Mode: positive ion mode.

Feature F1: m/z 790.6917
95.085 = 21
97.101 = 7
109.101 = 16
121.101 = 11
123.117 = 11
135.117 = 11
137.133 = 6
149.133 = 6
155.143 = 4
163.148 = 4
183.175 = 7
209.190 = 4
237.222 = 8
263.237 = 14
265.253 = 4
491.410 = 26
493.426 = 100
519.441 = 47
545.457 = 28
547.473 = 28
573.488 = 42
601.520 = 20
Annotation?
Level 3: TG 46:3 | C49H88O6 | [M+NH4]+. Eluted at 26.0 min.
Fragment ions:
  601.520 C39H69O4+
  573.488 C37H65O4+
  547.473 C35H63O4+
  545.457 C35H61O4+
  519.441 C33H59O4+
  493.426 C31H57O4+
  491.410 C31H55O4+
  265.253 C18H33O+
  263.237 C18H31O+
  237.222 C16H29O+
  209.190 C14H25O+
  183.175 C12H23O+
  163.148 C12H19+
  155.143 C10H19O+
  149.133 C11H17+
  137.133 C10H17+
  135.117 C10H15+
  123.117 C9H15+
  121.101 C9H13+
  109.101 C8H13+
  97.101 C7H13+
  95.085 C7H11+

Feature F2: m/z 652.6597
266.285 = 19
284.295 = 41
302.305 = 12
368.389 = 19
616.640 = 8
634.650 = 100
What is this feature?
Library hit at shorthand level: Cer 42:0;O2 | C42H85NO3 | [M+H]+. Eluted at 25.7 min.
Fragment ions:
  634.650 C42H84NO2+ (loss of H2O)
  616.640 C42H82NO+ (loss of 2 H2O)
  368.389 C24H50NO+
  302.305 C18H40NO2+
  284.295 C18H38NO+
  266.285 C18H36N+

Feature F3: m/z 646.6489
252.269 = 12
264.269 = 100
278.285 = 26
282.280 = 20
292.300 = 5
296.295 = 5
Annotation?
Lipid: Cer 18:1;O2/25:0 (C43H85NO3, [M+H-H2O]+). Eluted at 25.6 min.
Fragment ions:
  296.295 C19H38NO+
  292.300 C20H38N+
  282.280 C18H36NO+
  278.285 C19H36N+
  264.269 C18H34N+
  252.269 C17H34N+

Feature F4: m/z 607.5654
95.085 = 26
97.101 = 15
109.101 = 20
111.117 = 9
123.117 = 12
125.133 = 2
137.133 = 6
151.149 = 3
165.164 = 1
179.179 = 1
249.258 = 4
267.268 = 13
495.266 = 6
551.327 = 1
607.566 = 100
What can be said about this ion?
The ion is C39H75O4+. Estimated probability 1.00. Eluted at 25.1 min.
Fragment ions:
  607.566 precursor
  267.268 C18H35O+
  249.258 C18H33+
  179.179 C13H23+
  165.164 C12H21+
  151.149 C11H19+
  137.133 C10H17+
  125.133 C9H17+
  123.117 C9H15+
  111.117 C8H15+
  109.101 C8H13+
  97.101 C7H13+
  95.085 C7H11+

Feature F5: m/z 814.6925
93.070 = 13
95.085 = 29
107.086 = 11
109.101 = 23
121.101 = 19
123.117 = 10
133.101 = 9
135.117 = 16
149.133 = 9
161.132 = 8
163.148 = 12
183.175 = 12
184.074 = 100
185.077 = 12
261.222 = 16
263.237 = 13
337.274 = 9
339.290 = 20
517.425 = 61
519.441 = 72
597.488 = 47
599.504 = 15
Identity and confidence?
triacylglycerol; TG 48:5; C51H88O6; [M+NH4]+. Eluted at 25.7 min.
Fragment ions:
  599.504 C39H67O4+
  597.488 C39H65O4+
  519.441 C33H59O4+
  517.425 C33H57O4+
  339.290 C21H39O3+
  337.274 C21H37O3+
  263.237 C18H31O+
  261.222 C18H29O+
  183.175 C12H23O+
  163.148 C12H19+
  161.132 C12H17+
  149.133 C11H17+
  135.117 C10H15+
  133.101 C10H13+
  123.117 C9H15+
  121.101 C9H13+
  109.101 C8H13+
  107.086 C8H11+
  95.085 C7H11+
  93.070 C7H9+

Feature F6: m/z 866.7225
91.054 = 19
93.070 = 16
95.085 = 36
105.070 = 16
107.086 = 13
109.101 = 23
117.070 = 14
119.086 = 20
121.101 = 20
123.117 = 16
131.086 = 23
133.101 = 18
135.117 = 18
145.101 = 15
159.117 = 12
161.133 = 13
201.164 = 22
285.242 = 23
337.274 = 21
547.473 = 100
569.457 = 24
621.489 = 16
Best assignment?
[M+NH4]+ of TG 52:7, C55H92O6 (rule-based lipid annotation). Eluted at 26.1 min.
Fragment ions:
  621.489 C41H65O4+
  569.457 C37H61O4+
  547.473 C35H63O4+
  337.274 C21H37O3+
  285.242 C17H33O3+
  201.164 C15H21+
  161.133 C12H17+
  159.117 C12H15+
  145.101 C11H13+
  135.117 C10H15+
  133.101 C10H13+
  131.086 C10H11+
  123.117 C9H15+
  121.101 C9H13+
  119.086 C9H11+
  117.070 C9H9+
  109.101 C8H13+
  107.086 C8H11+
  105.070 C8H9+
  95.085 C7H11+
  93.070 C7H9+
  91.054 C7H7+

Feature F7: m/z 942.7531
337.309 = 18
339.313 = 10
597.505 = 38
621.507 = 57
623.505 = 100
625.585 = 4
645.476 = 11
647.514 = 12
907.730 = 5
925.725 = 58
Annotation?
Tentative composition C61H100NO6+. Eluted at 26.1 min.
Fragment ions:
  925.725 C61H97O6+ (loss of NH3)
  647.514 C39H69NO6+•
  645.476 C42H63NO4+•
  623.505 C41H67O4+
  621.507 C38H69O6+
  597.505 C43H65O+
  337.309 C22H41O2+

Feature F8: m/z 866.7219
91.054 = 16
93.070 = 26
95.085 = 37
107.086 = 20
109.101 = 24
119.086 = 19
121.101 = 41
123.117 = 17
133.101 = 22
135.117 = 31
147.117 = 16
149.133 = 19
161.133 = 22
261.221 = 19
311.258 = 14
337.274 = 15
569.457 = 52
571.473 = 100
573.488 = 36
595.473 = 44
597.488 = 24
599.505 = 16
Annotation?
triacylglycerol; TG 52:7; C55H92O6; [M+NH4]+. Only the total of carbons and double bonds is known. Eluted at 25.9 min.
Fragment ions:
  599.505 C39H67O4+
  597.488 C39H65O4+
  595.473 C39H63O4+
  573.488 C37H65O4+
  571.473 C37H63O4+
  569.457 C37H61O4+
  337.274 C21H37O3+
  311.258 C19H35O3+
  261.221 C18H29O+
  161.133 C12H17+
  149.133 C11H17+
  147.117 C11H15+
  135.117 C10H15+
  133.101 C10H13+
  123.117 C9H15+
  121.101 C9H13+
  119.086 C9H11+
  109.101 C8H13+
  107.086 C8H11+
  95.085 C7H11+
  93.070 C7H9+
  91.054 C7H7+

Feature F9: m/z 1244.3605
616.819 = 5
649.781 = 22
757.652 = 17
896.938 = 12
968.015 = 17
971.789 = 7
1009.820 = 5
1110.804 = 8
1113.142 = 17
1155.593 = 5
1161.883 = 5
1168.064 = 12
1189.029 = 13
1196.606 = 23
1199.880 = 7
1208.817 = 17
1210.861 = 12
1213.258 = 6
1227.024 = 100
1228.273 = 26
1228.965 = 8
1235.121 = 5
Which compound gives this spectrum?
No confident match or formula. Eluted at 25.8 min.

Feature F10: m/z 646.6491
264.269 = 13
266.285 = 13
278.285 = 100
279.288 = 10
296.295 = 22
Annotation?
The ion is C43H84NO2+. Class: Sphingolipids. Estimated probability 0.99. Eluted at 25.5 min.
Fragment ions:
  296.295 C19H38NO+
  278.285 C19H36N+
  266.285 C18H36N+
  264.269 C18H34N+

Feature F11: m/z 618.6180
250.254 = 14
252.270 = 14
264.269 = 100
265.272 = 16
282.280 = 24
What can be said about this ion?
Head-group and chain ions give ceramide: Cer 18:1;O2/23:0, C41H81NO3, [M+H-H2O]+. Eluted at 24.9 min.
Fragment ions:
  282.280 C18H36NO+
  264.269 C18H34N+
  252.270 C17H34N+

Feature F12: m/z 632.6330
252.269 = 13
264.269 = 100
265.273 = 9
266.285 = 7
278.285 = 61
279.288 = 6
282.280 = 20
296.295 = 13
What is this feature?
The ion is C42H82NO2+. Estimated probability 1.00. Eluted at 25.1 min.
Fragment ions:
  296.295 C19H38NO+
  282.280 C18H36NO+
  278.285 C19H36N+
  266.285 C18H36N+
  264.269 C18H34N+
  252.269 C17H34N+

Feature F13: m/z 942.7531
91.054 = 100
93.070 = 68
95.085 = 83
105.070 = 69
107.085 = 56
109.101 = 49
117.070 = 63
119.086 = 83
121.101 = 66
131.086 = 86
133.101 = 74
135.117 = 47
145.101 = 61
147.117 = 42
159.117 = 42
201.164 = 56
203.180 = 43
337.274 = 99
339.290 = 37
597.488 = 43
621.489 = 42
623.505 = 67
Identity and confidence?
triacylglycerol; TG 58:11; C61H96O6; [M+NH4]+. Eluted at 26.1 min.
Fragment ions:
  623.505 C41H67O4+
  621.489 C41H65O4+
  597.488 C39H65O4+
  339.290 C21H39O3+
  337.274 C21H37O3+
  203.180 C15H23+
  201.164 C15H21+
  159.117 C12H15+
  147.117 C11H15+
  145.101 C11H13+
  135.117 C10H15+
  133.101 C10H13+
  131.086 C10H11+
  121.101 C9H13+
  119.086 C9H11+
  117.070 C9H9+
  109.101 C8H13+
  107.085 C8H11+
  105.070 C8H9+
  95.085 C7H11+
  93.070 C7H9+
  91.054 C7H7+

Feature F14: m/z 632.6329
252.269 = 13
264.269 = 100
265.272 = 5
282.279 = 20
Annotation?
Lipid: Cer 18:1;O2/24:0 (C42H83NO3, [M+H-H2O]+). Eluted at 25.3 min.
Fragment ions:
  282.279 C18H36NO+
  264.269 C18H34N+
  252.269 C17H34N+

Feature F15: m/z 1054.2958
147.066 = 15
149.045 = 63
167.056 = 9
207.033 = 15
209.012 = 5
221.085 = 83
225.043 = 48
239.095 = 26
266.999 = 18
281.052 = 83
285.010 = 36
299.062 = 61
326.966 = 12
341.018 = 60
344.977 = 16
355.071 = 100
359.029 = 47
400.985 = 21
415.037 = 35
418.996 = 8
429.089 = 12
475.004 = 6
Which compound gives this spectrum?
Not annotated. Eluted at 25.0 min.

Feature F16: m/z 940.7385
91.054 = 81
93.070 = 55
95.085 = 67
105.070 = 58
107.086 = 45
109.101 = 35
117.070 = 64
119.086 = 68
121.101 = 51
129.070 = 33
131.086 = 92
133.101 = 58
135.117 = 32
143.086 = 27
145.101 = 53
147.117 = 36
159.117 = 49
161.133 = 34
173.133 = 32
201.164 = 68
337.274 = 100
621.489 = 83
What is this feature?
Likely formula C61H94O6 ([M+NH4]+, ion C61H98NO6+). Class: Glycerolipids. Estimated probability 1.00. Eluted at 25.5 min.
Fragment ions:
  621.489 C41H65O4+
  337.274 C21H37O3+
  201.164 C15H21+
  173.133 C13H17+
  161.133 C12H17+
  159.117 C12H15+
  147.117 C11H15+
  145.101 C11H13+
  143.086 C11H11+
  135.117 C10H15+
  133.101 C10H13+
  131.086 C10H11+
  129.070 C10H9+
  121.101 C9H13+
  119.086 C9H11+
  117.070 C9H9+
  109.101 C8H13+
  107.086 C8H11+
  105.070 C8H9+
  95.085 C7H11+
  93.070 C7H9+
  91.054 C7H7+

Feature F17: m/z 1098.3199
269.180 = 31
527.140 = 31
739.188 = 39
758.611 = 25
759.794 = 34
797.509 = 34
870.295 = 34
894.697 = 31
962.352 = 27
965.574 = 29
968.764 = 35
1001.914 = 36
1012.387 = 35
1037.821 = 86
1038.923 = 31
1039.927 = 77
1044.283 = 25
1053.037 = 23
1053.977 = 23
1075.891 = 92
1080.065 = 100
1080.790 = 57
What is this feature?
Unassigned. Eluted at 25.0 min.

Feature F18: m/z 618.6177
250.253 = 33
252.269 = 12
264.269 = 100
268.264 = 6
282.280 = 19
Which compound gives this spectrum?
[M+H-H2O]+ of Cer 41:1;O2, C41H81NO3 (rule-based lipid annotation). Only the total of carbons and double bonds is known. Eluted at 25.0 min.
Fragment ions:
  282.280 C18H36NO+
  268.264 C17H34NO+
  264.269 C18H34N+
  252.269 C17H34N+
  250.253 C17H32N+

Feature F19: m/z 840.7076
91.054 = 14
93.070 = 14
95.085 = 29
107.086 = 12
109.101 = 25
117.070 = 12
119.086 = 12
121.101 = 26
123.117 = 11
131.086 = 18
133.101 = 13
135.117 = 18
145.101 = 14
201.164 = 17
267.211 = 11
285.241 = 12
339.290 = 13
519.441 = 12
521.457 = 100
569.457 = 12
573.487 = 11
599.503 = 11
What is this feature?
Likely formula C53H90O6 ([M+NH4]+, ion C53H94NO6+). Estimated probability 0.98. Eluted at 26.0 min.
Fragment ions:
  599.503 C39H67O4+
  573.487 C37H65O4+
  569.457 C37H61O4+
  521.457 C33H61O4+
  519.441 C33H59O4+
  339.290 C21H39O3+
  267.211 C20H27+
  201.164 C15H21+
  145.101 C11H13+
  135.117 C10H15+
  133.101 C10H13+
  131.086 C10H11+
  123.117 C9H15+
  121.101 C9H13+
  119.086 C9H11+
  117.070 C9H9+
  109.101 C8H13+
  107.086 C8H11+
  95.085 C7H11+
  93.070 C7H9+
  91.054 C7H7+

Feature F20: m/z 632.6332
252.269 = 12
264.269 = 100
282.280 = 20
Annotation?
Level 3: Cer 18:1;O2/24:0 | C42H83NO3 | [M+H-H2O]+. Eluted at 25.4 min.
Fragment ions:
  282.280 C18H36NO+
  264.269 C18H34N+
  252.269 C17H34N+

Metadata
Species: Homo sapiens
Instrument: LTQ Velos ETD
Method: LC-MS/MS lipidomics positive mode
Clinical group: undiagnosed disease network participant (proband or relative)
Material: blood plasma
Data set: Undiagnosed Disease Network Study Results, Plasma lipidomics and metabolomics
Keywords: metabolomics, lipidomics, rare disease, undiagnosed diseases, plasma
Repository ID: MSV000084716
